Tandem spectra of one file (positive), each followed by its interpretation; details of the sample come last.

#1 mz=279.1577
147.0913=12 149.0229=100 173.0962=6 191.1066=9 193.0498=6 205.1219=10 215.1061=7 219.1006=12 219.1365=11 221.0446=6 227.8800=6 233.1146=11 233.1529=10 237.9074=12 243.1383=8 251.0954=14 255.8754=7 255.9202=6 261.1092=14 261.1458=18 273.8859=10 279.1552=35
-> Ion formula C16H23O4+; adduct and structure open. Likely class: Benzene and substituted derivatives. tR 167 s.
Structure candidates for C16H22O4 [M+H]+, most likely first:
0.07 Octyl hydrogen phthalate, CCCCCCCCOC(=O)c1ccccc1C(=O)O
0.05 Diisobutyl phthalate, CC(C)COC(=O)c1ccccc1C(=O)OCC(C)C
0.04 2-Methyl butyl propyl phthalate, CCCOC(=O)c1ccccc1C(=O)OCC(C)CC
0.84 other
Peaks:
149.0229: C8H5O3+ (C8H18O lost)
173.0962: C12H13O+ (C4H10O3 lost)
191.1066: C12H15O2+ (C4H8O2 lost)
193.0498: C10H9O4+ (C6H14 lost)
205.1219: C13H17O2+ (C3H6O2 lost)
215.1061: C14H15O2+ (C2H8O2 lost)
219.1006: C13H15O3+ (C3H8O lost)
219.1365: C14H19O2+ (C2H4O2 lost)
233.1529: C15H21O2+ (CH2O2 lost)
279.1552: C16H23O4+ (precursor)

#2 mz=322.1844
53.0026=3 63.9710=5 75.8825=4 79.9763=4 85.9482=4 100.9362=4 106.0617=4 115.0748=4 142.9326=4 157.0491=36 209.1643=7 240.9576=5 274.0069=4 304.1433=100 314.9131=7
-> No annotation. tR 167 s.

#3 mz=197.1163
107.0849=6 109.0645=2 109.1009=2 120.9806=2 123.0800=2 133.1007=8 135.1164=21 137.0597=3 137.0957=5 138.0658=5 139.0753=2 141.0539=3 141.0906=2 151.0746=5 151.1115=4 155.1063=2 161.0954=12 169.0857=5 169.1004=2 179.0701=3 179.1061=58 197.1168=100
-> [M+H]+ of C11H16O3. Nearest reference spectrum Loliolide, CC1(C)CC(O)CC2(C)OC(=O)C=C12; the fit is partial, so an isomer is as likely. (Organoheterocyclic compounds > Benzofurans). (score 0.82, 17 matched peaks). tR 164 s.
Peaks:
107.0849: C8H11+ (C3H6O3 lost)
109.0645: C7H9O+ (C4H8O2 lost)
109.1009: C8H13+ (C3H4O3 lost)
123.0800: C8H11O+ (C3H6O2 lost)
133.1007: C10H13+ (CH2O2 + H2O lost)
135.1164: C10H15+ (CH2O3 lost)
137.0597: C8H9O2+ (C3H8O lost)
137.0957: C9H13O+ (C2H4O2 lost)
151.0746: C9H11O2+ (C2H6O lost)
151.1115: C10H15O+ (CH2O2 lost)
161.0954: C11H13O+ (2 H2O lost)
179.1061: C11H15O2+ (H2O lost)
197.1168: C11H17O3+ (precursor)

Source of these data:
Acquired on: LTQ Orbitrap Elite
Study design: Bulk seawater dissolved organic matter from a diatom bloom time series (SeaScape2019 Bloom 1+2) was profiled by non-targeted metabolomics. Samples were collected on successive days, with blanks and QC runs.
Run type: blank
Study: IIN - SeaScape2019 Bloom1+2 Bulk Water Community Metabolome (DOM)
